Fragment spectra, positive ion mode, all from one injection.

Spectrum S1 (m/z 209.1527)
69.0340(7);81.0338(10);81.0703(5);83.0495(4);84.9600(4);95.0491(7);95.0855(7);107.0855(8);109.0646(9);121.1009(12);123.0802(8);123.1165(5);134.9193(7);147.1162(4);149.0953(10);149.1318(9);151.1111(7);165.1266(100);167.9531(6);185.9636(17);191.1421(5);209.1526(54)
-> Ion formula C13H21O2+; adduct and structure open. (p = 0.92). Retention time: 2.1 min.
Fragment ions: 209.1526: precursor | 191.1421: C13H19O+ | 165.1266: C11H17O+ | 151.1111: C10H15O+ | 149.1318: C11H17+ | 149.0953: C10H13O+ | 123.1165: C9H15+ | 123.0802: C8H11O+ | 121.1009: C9H13+ | 109.0646: C7H9O+ | 107.0855: C8H11+ | 95.0855: C7H11+ | 95.0491: C6H7O+ | 81.0703: C6H9+ | 81.0338: C5H5O+ | 69.0340: C4H5O+

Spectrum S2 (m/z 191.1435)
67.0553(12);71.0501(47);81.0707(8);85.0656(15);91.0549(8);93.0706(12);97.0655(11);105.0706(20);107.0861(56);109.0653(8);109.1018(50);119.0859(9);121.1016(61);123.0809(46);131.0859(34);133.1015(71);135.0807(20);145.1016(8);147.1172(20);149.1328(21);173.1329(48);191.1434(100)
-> Ion formula C13H19O+; adduct and structure open. (p = 1.00). Retention time: 2.2 min.
Fragment ions: 191.1434: precursor | 173.1329: C13H17+ | 149.1328: C11H17+ | 147.1172: C11H15+ | 145.1016: C11H13+ | 135.0807: C9H11O+ | 133.1015: C10H13+ | 131.0859: C10H11+ | 123.0809: C8H11O+ | 121.1016: C9H13+ | 119.0859: C9H11+ | 109.1018: C8H13+ | 109.0653: C7H9O+ | 107.0861: C8H11+ | 105.0706: C8H9+ | 97.0655: C6H9O+ | 93.0706: C7H9+ | 91.0549: C7H7+ | 85.0656: C5H9O+ | 81.0707: C6H9+ | 71.0501: C4H7O+ | 67.0553: C5H7+

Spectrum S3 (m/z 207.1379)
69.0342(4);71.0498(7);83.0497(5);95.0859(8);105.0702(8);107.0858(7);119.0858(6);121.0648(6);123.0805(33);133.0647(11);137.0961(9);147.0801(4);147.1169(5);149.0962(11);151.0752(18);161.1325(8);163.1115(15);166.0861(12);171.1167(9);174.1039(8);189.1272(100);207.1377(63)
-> Ion formula C13H19O2+; adduct and structure open. (p = 1.00). Retention time: 2.3 min.
Fragment ions: 207.1377: precursor | 189.1272: C13H17O+ | 171.1167: C13H15+ | 163.1115: C11H15O+ | 161.1325: C12H17+ | 151.0752: C9H11O2+ | 149.0962: C10H13O+ | 147.1169: C11H15+ | 147.0801: C10H11O+ | 137.0961: C9H13O+ | 133.0647: C9H9O+ | 123.0805: C8H11O+ | 121.0648: C8H9O+ | 119.0858: C9H11+ | 107.0858: C8H11+ | 105.0702: C8H9+ | 95.0859: C7H11+ | 83.0497: C5H7O+ | 71.0498: C4H7O+ | 69.0342: C4H5O+

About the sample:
Source: Ficus exasperata
MS platform: Q Exactive
Sample metadata: extract: ethyl acetate (100%); method: Q Exactive, reverse phase C18, ESI positive; material: leaves
Study: sdiv ecometabolomics toydataset
